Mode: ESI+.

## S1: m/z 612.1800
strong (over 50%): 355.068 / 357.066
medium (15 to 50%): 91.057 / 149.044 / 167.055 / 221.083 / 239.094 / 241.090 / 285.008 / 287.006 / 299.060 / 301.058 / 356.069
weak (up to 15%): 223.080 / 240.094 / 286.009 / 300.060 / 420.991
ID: Not annotated. Eluted at 11.8 min.

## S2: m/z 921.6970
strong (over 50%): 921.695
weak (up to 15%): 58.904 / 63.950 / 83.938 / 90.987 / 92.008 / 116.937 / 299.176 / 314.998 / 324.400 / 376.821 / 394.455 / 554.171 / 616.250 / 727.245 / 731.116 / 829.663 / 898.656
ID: Unassigned. Eluted at 12.4 min.

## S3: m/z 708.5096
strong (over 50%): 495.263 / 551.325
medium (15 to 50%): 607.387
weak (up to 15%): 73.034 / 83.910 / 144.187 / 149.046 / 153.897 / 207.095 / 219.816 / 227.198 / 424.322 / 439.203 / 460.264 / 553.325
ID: No annotation. Eluted at 12.5 min.

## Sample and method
Source given for the study: environmental samples
Mass spectrometer: LTQ Orbitrap Elite
Material: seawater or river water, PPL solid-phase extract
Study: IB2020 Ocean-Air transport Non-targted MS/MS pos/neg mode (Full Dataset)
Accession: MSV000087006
